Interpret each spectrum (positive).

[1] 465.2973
strong (>30%): 155.0108 [C3H8O5P+] 183.0422 [C5H12O5P+] 339.2893 [C21H39O3+] 340.2929
medium (5-30%): 81.0696 [C6H9+] 83.0839 97.1007 [C7H13+] 184.0450 201.0553 337.2761 447.2829 448.2878
weak (<5%): 95.0867 225.0398
Call: Likely formula C23H45O7P ([M+H]+, ion C23H46O7P+). Likely class: Glycerophospholipids. It comes off at 542 s.
Chance of each structure for C23H45O7P [M+H]+: CCCCCCCCC=CCCCCCCCC(=O)OCC(O)COP(=O)(O)OCC: 50%; CCCCCCCCC=CCCCCCCCC(=O)OCC(O)COP(=O)(OC)OC: 18%; not listed: 32%

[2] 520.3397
strong (>30%): 104.1069 [C5H14NO+] 184.0736 [C5H15NO4P+] 520.3391 [C26H51NO7P+ precursor]
medium (5-30%): 86.0956 [C5H12N+] 124.9992 [C2H6O4P+] 259.0972 [C15H15O4+] 265.0840 [C10H18O6P+] 266.0817 337.2774
weak (<5%): 185.0795 263.2274 281.0821 355.2733 406.6899
Call: Level 3: LPC 18:2 | C26H50NO7P | [M+H]+. The chain is known only by its carbons and double bonds. It comes off at 416 s.

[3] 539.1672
strong (>30%): 281.0802 [C17H13O4+]
medium (5-30%): 159.0337 240.0110 241.0473 [C12H10NaO4+] 282.0814 299.0884 [C15H16NaO5+] 313.0395 313.1443 [C19H21O4+] 322.1039 331.0446 [C16H11O8+] 349.0560 405.1178 498.4953 536.1943
Call: Composition C30H28NaO8+; not identified further. It comes off at 306 s.

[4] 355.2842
strong (>30%): 245.2275 263.2375 [C18H31O+ (C3H8O3 lost)] 337.2735 [C21H37O3+ (H2O lost)] 355.2802 [C21H39O4+ precursor]
medium (5-30%): 81.0698 [C6H9+] 95.0850 [C7H11+] 109.1014 [C8H13+] 121.1012 [C9H13+] 123.1167 [C9H15+] 133.1023 137.1337 151.1477 [C11H19+] 161.1326 [C12H17+] 338.2808
Call: [M+H]+ of MG 18:2, C21H38O4; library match, given at the level the spectrum supports. The chain is known only by its carbons and double bonds. It comes off at 525 s.

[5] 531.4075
strong (>30%): 105.0001 [C3H5O2S+] 531.4069 [C30H59O5S+ precursor]
medium (5-30%): 85.1014 [C6H13+] 97.1015 [C7H13+] 111.1167 [C8H15+] 123.0107 [C3H7O3S+] 169.1956 [C12H25+] 263.2575 273.1867 [C15H29O2S+] 291.1992 [C15H31O3S+] 345.2113 346.2095 529.4585
weak (<5%): 125.1325 [C9H17+]
Call: [M+H]+ of C30H58O5S; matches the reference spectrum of CCCCCCCCCCCCOC(=O)CCSCCC(=O)OCCCCCCC(O)CCCCC. Chain, branch and double-bond positions are not determined. It comes off at 751 s.

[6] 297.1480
strong (>30%): 163.0397 [C9H7O3+] 187.0423
medium (5-30%): 119.0480 [C8H7O+] 147.0428 164.0439 175.0385 [C10H7O3+] 185.0611 212.1093 213.0563 229.0826 231.0956 274.0782 294.1084 297.1461 [C19H21O3+ precursor]
Call: Composition C19H21O3+; not identified further. It comes off at 349 s.
Chance of each structure for C19H22O4 [M+H-H2O]+: Anisocoumarin h, CC(C)=CC(O)CC(C)=CCOc1ccc2ccc(=O)oc2c1: 15%; CC(=CCOc1ccc2ccc(=O)oc2c1)CC=CC(C)(C)O: 4%; C=C(C)C(O)CCC(C)=CCOc1ccc2ccc(=O)oc2c1: 4%; not listed: 77%

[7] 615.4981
strong (>30%): 615.4985 [C39H67O5+ precursor]
medium (5-30%): 109.1007 [C8H13+] 135.1170 [C10H15+] 149.1317 [C11H17+] 261.2240 335.2588 [C21H35O3+] 337.2734 [C21H37O3+] 597.4880 [C39H65O4+ (H2O lost)] 598.4958 [C39H66O4+•]
weak (<5%): 121.1003 [C9H13+] 147.1159 [C11H15+] 159.1169 [C12H15+] 163.1480 [C12H19+] 336.2604
Call: Tentative composition C39H67O5+. It comes off at 689 s.

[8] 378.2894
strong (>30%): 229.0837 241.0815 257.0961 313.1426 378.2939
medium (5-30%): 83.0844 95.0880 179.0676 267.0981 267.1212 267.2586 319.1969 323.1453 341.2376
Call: No annotation. It comes off at 617 s.

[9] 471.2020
strong (>30%): 161.0602 [C10H9O2+] 425.1969 [C25H29O6+ (CH2O2 lost)] 471.2025 [C26H31O8+ precursor]
medium (5-30%): 133.0643 [C9H9O+] 162.0614 213.0907 [C14H13O2+] 229.0855 367.1906 [C23H27O4+] 407.1899 409.2020 [C25H29O5+ (CH2O3 lost)] 411.1781 [C24H27O6+ (C2H4O2 lost)] 426.2012 427.2101 [C25H31O6+ (CO2 lost)] 453.1917 [C26H29O7+ (H2O lost)]
Call: Level 3: C26H30O8 | [M+H]+ | Limonin or isomer | CC1(C)OC2CC(=O)OCC23C1CC(=O)C1(C)C3CCC2(C)C(c3ccoc3)OC(=O)C3OC321. It comes off at 287 s.

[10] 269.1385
strong (>30%): 107.0855 [C8H11+] 135.0804 [C9H11O+] 163.0754 [C10H11O2+] 181.1234 209.1168 [C12H17O3+ (C2H4O2 lost)]
medium (5-30%): 108.0888 117.0699 [C9H9+] 136.0837 164.0790 167.1066 [C10H15O2+] 182.1252 191.1075 195.1016 [C11H15O3+ (C3H6O2 lost)] 241.1437 [C13H21O4+ (CO lost)]
Call: Composition C14H21O5+; not identified further. It comes off at 333 s.

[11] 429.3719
strong (>30%): 165.0905 [C10H13O2+] 429.3724 [C29H49O2+ precursor]
medium (5-30%): 137.0984 177.0918 [C11H13O2+] 191.1045 205.1227 [C13H17O2+]
weak (<5%): 135.0787 149.0951 [C10H13O+] 163.1109 [C11H15O+] 166.0935 201.1278 [C14H17O+] 219.1390 261.1834 [C17H25O2+] 427.2277
Call: Composition C29H49O2+; not identified further. Likely class: Prenol lipids. It comes off at 741 s.
Chance of each structure for C29H48O2 [M+H]+: Cc1c(C)c2c(c(C)c1O)CCC(C)(C=CCC(C)CCCC(C)CCCC(C)C)O2: 26%; not listed: 74%

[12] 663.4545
strong (>30%): 327.0771 [C18H16O4P+] 383.1423 439.2037 [C26H32O4P+] 495.2656 [C30H40O4P+] 496.2679 551.3287 [C34H48O4P+] 607.3918 [C38H56O4P+ (C4H8 lost)] 663.4561 [C42H64O4P+ precursor]
medium (5-30%): 251.0460 328.0844 [C18H17O4P+•] 384.1465 440.2073 552.3339 608.3964
Call: C42H63O4P, [M+H]+: Tris(2,4-di-tert-butylphenyl)phosphate or an isomer (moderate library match). CC(C)(C)c1ccc(OP(=O)(Oc2ccc(C(C)(C)C)cc2C(C)(C)C)Oc2ccc(C(C)(C)C)cc2C(C)(C)C)c(C(C)(C)C)c1. It comes off at 843 s.

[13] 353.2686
strong (>30%): 261.2214 [C18H29O+ (C3H8O3 lost)] 353.2684 [C21H37O4+ precursor]
medium (5-30%): 81.0699 [C6H9+] 95.0851 [C7H11+] 107.0855 [C8H11+] 109.1011 [C8H13+] 121.1011 [C9H13+] 123.1163 [C9H15+] 135.1175 [C10H15+] 137.1317 [C10H17+] 149.1322 [C11H17+] 243.2120 262.2256 335.2642
Call: Composition C21H37O4+; not identified further. It comes off at 406 s.

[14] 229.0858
strong (>30%): 229.0861 [C14H13O3+ precursor]
medium (5-30%): 175.0391 [C10H7O3+ (C4H6 lost)]
weak (<5%): 131.0486 [C9H7O+ (C5H6O2 lost)] 155.0843 159.0430 [C10H7O2+ (C4H6O lost)] 176.0430 185.0591 [C12H9O2+ (C2H4O lost)] 187.0391 [C11H7O3+ (C3H6 lost)] 187.0742 [C12H11O2+ (C2H2O lost)] 201.0538 [C12H9O3+ (C2H4 lost)] 201.0923 211.0742 [C14H11O2+ (H2O lost)] 213.0539 [C13H9O3+ (CH4 lost)] 214.0624 [C13H10O3+•]
Call: Composition C14H13O3+; not identified further. It comes off at 426 s.

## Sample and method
Species: Citrus sinensis
MS platform: maXis 4G
Preparation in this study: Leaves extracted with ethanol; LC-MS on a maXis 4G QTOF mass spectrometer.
Sample: extract: ethanol; method: maXis 4G LC-MS; material: leaf
Project: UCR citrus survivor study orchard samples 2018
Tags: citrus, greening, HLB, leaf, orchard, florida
